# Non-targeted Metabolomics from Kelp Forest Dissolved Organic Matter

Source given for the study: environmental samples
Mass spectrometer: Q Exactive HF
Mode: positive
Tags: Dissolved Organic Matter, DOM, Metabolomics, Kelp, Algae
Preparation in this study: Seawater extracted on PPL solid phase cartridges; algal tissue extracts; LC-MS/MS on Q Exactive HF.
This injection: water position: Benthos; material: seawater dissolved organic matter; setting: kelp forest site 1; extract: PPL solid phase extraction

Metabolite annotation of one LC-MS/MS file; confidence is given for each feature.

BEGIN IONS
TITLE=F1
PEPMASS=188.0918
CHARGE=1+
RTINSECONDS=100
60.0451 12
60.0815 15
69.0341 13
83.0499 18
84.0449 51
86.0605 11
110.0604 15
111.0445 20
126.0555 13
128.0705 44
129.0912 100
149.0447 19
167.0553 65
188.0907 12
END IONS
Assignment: Main product ions: 129.0912 C7H13O2+, 128.0705 C6H10NO2+, 84.0449 C4H6NO+. Composition C8H14NO4+; not identified further. Estimated probability 1.00.
Ranked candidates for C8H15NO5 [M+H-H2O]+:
- 2-(Acetylamino)-2,6-Dideoxy-Alpha-Galactopyranose, CC(=O)NC1C(O)OC(C)C(O)C1O 0.30
- 3-acetamido-3,6-dideoxy-glucose, CC(=O)NC1C(O)C(C)OC(O)C1O 0.17
- none of these 0.53

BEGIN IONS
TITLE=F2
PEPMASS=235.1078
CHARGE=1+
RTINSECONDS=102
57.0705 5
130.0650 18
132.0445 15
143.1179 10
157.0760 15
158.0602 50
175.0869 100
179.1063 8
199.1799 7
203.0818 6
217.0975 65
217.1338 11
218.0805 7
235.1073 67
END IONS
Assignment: Fragments: 217.0975 C12H13N2O2+, 175.0869 C10H11N2O+, 158.0602 C10H8NO+, 157.0760 C10H9N2+, 132.0445 C8H6NO+, 130.0650 C9H8N+. Composition C12H15N2O3+; not identified further. Estimated probability 1.00.

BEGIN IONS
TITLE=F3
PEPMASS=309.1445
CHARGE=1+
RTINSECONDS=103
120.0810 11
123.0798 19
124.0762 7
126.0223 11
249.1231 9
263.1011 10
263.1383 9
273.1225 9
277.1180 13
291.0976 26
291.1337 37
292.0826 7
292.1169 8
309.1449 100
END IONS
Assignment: Composition C15H21N2O5+; not identified further. Estimated probability 0.99.

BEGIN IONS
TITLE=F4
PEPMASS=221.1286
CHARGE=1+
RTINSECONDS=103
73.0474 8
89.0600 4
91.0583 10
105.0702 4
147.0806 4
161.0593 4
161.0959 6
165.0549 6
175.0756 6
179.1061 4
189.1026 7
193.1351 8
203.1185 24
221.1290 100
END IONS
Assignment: Fragments: 203.1185 C12H15N2O+, 189.1026 C11H13N2O+. Composition C12H17N2O2+; not identified further. Estimated probability 0.98.

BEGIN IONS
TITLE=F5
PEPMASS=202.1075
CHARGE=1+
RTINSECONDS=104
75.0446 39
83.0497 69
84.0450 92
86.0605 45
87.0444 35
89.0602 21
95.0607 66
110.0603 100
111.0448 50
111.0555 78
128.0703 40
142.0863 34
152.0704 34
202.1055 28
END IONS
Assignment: Fragments: 110.0603 C6H8NO+, 84.0450 C4H6NO+. Composition C9H16NO4+; not identified further. Estimated probability 1.00.

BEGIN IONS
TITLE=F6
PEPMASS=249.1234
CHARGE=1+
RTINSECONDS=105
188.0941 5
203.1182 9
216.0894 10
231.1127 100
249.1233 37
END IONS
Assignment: Fragments: 231.1127 C13H15N2O2+, 203.1182 C12H15N2O+. Composition C13H17N2O3+; not identified further. Estimated probability 1.00.

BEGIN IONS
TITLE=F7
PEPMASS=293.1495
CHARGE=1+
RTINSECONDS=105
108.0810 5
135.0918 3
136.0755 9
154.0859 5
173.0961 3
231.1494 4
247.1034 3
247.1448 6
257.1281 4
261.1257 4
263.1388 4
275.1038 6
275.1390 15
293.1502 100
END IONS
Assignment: Assigned ions: 275.1390 C15H19N2O3+, 247.1448 C14H19N2O2+, 231.1494 C14H19N2O+, 154.0859 C8H12NO2+, 136.0755 C8H10NO+, 108.0810 C7H10N+. Composition C15H21N2O4+; not identified further. Estimated probability 0.94.

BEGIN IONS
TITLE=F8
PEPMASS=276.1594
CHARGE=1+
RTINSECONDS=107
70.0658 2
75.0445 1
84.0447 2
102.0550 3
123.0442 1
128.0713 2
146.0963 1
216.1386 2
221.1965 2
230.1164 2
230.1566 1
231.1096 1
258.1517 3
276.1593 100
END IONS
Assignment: Assigned ions: 128.0713 C6H10NO2+, 102.0550 C4H8NO2+, 84.0447 C4H6NO+. Composition C16H22NO3+; not identified further. Estimated probability 0.92.
Ranked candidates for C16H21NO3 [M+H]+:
- Annotine, CC12CC34C5CCCN3CC=CC4(O)C1CC5OC2=O 0.17
- none of these 0.83

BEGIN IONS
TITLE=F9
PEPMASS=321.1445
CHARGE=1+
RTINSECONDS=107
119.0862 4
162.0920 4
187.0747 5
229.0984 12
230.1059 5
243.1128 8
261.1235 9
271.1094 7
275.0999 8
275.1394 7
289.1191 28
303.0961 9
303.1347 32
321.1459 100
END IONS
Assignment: Fragments: 303.1347 C16H19N2O4+, 289.1191 C15H17N2O4+, 261.1235 C14H17N2O3+, 229.0984 C13H13N2O2+. Composition C16H21N2O5+; not identified further. Estimated probability 0.99.

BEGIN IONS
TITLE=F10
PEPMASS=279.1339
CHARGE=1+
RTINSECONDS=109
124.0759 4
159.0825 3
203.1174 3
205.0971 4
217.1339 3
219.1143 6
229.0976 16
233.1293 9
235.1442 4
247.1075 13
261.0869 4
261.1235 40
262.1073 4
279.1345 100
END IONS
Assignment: Fragments: 261.1235 C14H17N2O3+, 229.0976 C13H13N2O2+. Composition C14H19N2O4+; not identified further. Estimated probability 0.91.

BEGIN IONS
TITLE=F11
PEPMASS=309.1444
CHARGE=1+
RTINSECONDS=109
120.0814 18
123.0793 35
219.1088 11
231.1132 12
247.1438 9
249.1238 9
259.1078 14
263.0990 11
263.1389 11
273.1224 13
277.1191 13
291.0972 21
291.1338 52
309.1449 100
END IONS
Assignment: Fragments: 291.1338 C15H19N2O4+, 277.1191 C14H17N2O4+, 259.1078 C14H15N2O3+, 120.0814 C8H10N+. Composition C15H21N2O5+; not identified further. Estimated probability 0.99.

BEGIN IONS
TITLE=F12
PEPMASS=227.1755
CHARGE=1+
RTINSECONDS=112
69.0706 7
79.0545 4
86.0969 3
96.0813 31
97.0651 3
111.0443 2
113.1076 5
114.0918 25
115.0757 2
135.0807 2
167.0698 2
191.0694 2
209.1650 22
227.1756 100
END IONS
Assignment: Fragments: 114.0918 C6H12NO+, 96.0813 C6H10N+. Composition C12H23N2O2+; not identified further. Estimated probability 1.00.

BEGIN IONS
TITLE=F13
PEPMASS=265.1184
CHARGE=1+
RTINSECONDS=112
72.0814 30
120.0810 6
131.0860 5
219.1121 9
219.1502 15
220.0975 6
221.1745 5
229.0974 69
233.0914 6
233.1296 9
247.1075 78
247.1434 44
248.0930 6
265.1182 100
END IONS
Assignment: Fragment formulas: 248.0930 C13H14NO4+, 247.1075 C13H15N2O3+, 229.0974 C13H13N2O2+, 220.0975 C12H14NO3+, 120.0810 C8H10N+, 72.0814 C4H10N+. Composition C13H17N2O4+; not identified further. Estimated probability 0.99.

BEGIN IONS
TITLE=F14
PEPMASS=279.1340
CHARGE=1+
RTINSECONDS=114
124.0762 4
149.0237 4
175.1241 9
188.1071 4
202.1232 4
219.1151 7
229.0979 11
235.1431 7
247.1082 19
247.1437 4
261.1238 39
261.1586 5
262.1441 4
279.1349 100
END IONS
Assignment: Composition C14H19N2O4+; not identified further. Estimated probability 0.95.

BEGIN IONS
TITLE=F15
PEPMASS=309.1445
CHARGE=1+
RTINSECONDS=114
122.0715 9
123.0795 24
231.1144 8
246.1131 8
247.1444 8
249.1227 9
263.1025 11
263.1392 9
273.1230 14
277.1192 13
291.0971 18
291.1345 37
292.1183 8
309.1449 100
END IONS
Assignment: Peaks explained: 291.1345 C15H19N2O4+, 277.1192 C14H17N2O4+, 263.1392 C14H19N2O3+, 263.1025 C13H15N2O4+. Composition C15H21N2O5+; not identified further. Estimated probability 0.98.

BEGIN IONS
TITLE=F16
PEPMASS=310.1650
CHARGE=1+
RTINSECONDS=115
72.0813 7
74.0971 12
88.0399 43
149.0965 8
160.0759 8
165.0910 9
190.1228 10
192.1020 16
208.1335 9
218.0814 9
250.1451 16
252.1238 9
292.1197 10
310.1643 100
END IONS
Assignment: Assigned ions: 250.1451 C14H20NO3+, 192.1020 C11H14NO2+, 190.1228 C12H16NO+, 165.0910 C10H13O2+, 88.0399 C3H6NO2+, 74.0971 C4H12N+. Composition C16H24NO5+; not identified further. Estimated probability 0.98.

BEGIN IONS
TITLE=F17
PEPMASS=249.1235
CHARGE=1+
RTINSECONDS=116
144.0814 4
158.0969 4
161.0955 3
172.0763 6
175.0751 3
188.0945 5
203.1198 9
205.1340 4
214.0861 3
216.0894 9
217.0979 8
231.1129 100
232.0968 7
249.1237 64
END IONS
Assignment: Assigned ions: 232.0968 C13H14NO3+, 231.1129 C13H15N2O2+, 217.0979 C12H13N2O2+, 172.0763 C11H10NO+. Composition C13H17N2O3+; not identified further. Estimated probability 1.00.

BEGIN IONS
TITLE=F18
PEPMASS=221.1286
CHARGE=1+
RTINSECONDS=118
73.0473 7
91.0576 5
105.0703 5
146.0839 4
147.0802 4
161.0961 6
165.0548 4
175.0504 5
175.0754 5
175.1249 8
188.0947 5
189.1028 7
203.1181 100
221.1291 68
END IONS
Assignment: Assigned ions: 203.1181 C12H15N2O+, 189.1028 C11H13N2O+, 175.0754 C11H11O2+, 161.0961 C11H13O+, 147.0802 C10H11O+, 105.0703 C8H9+. Composition C12H17N2O2+; not identified further. Estimated probability 1.00.

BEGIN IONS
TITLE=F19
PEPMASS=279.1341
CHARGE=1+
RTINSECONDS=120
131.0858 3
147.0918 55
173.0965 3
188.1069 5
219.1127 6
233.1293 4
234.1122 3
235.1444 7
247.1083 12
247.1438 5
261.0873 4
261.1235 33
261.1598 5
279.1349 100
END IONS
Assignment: Assigned ions: 261.1235 C14H17N2O3+, 247.1083 C13H15N2O3+, 235.1444 C13H19N2O2+, 219.1127 C12H15N2O2+, 188.1069 C12H14NO+, 147.0918 C9H11N2+. Composition C14H19N2O4+; not identified further. Estimated probability 0.95.

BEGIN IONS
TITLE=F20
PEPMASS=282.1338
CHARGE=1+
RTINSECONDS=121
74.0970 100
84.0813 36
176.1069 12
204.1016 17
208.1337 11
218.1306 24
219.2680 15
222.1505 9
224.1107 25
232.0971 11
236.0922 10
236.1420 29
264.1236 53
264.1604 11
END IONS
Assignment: Fragment formulas: 264.1236 C14H18NO4+, 204.1016 C12H14NO2+, 84.0813 C5H10N+, 74.0970 C4H12N+. C14H20NO5+; most likely C14H19NO5 as [M+H]+. No structure assigned. Estimated probability 0.88.

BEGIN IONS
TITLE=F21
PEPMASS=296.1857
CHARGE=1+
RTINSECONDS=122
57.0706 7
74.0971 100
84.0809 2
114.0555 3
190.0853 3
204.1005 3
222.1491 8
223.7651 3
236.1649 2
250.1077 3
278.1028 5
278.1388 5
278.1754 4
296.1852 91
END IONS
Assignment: Composition C16H26NO4+; not identified further. Estimated probability 0.98.

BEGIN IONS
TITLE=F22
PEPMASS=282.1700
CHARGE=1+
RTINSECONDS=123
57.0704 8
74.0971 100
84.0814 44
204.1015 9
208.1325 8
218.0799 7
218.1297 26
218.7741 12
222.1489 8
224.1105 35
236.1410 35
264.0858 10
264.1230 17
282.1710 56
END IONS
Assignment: Fragment formulas: 84.0814 C5H10N+, 74.0971 C4H12N+. Composition C15H24NO4+; not identified further. Estimated probability 0.99.

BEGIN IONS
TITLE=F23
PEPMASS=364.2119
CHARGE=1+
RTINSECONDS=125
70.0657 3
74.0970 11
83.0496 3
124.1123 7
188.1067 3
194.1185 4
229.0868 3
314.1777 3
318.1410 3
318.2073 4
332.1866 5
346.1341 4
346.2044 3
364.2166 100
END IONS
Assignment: No annotation.

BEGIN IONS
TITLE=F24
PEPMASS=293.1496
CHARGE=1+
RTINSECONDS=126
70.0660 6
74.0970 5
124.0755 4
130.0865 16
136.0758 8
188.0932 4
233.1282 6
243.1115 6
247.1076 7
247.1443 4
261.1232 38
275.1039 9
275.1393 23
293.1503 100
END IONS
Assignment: Composition C15H21N2O4+; not identified further. Estimated probability 0.97.

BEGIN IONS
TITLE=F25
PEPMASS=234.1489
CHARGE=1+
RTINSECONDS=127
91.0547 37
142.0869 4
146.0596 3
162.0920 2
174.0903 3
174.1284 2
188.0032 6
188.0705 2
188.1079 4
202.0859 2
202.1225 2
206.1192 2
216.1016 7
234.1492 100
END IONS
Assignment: Fragments: 188.1079 C12H14NO+, 146.0596 C9H8NO+, 142.0869 C7H12NO2+, 91.0547 C7H7+. Composition C14H20NO2+; not identified further. Estimated probability 0.99.

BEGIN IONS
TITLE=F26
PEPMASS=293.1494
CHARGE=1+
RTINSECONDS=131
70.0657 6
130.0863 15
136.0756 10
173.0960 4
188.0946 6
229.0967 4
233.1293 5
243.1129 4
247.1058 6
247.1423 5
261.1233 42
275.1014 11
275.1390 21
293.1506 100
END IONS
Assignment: Fragments: 275.1390 C15H19N2O3+, 261.1233 C14H17N2O3+, 233.1293 C13H17N2O2+, 136.0756 C8H10NO+, 130.0863 C6H12NO2+, 70.0657 C4H8N+. Composition C15H21N2O4+; not identified further. Estimated probability 0.96.

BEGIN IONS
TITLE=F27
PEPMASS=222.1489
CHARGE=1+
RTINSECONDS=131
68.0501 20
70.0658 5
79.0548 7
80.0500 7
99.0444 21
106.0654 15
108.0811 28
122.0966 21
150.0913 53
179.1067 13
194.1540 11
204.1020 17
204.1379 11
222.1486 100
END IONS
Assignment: Composition C13H20NO2+; not identified further. Estimated probability 1.00.

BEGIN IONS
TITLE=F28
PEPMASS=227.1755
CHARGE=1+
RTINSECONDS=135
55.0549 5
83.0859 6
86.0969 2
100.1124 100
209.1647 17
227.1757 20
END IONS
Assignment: Peaks explained: 209.1647 C12H21N2O+, 100.1124 C6H14N+, 83.0859 C6H11+, 55.0549 C4H7+. Composition C12H23N2O2+; not identified further. Estimated probability 1.00.

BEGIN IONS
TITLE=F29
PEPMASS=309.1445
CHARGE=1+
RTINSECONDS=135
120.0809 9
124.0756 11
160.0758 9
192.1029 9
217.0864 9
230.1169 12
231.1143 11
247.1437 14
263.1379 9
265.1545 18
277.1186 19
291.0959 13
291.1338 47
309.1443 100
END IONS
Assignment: Main product ions: 291.1338 C15H19N2O4+, 277.1186 C14H17N2O4+, 265.1545 C14H21N2O3+, 231.1143 C13H15N2O2+. Composition C15H21N2O5+; not identified further. Estimated probability 1.00.

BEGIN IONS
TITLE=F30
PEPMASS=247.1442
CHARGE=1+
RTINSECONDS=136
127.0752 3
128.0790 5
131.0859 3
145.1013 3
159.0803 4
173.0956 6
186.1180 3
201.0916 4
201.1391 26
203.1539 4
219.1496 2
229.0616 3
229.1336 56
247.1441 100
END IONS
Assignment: Fragments: 229.1336 C14H17N2O+, 203.1539 C13H19N2+, 201.1391 C13H17N2+, 201.0916 C13H13O2+, 173.0956 C12H13O+, 159.0803 C11H11O+. Composition C14H19N2O2+; not identified further. Estimated probability 0.99.

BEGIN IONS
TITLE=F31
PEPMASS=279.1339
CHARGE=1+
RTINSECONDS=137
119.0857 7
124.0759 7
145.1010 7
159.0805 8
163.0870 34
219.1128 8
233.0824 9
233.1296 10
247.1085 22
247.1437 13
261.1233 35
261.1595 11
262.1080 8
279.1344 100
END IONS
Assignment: Main product ions: 261.1233 C14H17N2O3+, 247.1085 C13H15N2O3+, 233.1296 C13H17N2O2+, 163.0870 C9H11N2O+. Ion formula probably C14H19N2O4+. Estimated probability 0.76.

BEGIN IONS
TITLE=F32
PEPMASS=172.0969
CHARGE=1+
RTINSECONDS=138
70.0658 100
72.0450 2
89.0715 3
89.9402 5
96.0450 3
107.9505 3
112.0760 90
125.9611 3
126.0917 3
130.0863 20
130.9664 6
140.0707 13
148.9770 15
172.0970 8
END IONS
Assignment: Main product ions: 130.0863 C6H12NO2+, 112.0760 C6H10NO+, 70.0658 C4H8N+. C8H14NO3+; most likely C8H13NO3 as [M+H]+. No structure assigned. Estimated probability 0.75.

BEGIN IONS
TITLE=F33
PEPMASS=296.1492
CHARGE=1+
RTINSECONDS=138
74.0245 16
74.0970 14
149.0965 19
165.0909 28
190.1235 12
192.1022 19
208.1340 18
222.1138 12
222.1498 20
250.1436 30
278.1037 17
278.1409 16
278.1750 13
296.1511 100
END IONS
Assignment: Main product ions: 250.1436 C14H20NO3+, 165.0909 C10H13O2+. C15H22NO5+; most likely C15H21NO5 as [M+H]+. No structure assigned. Estimated probability 0.91.
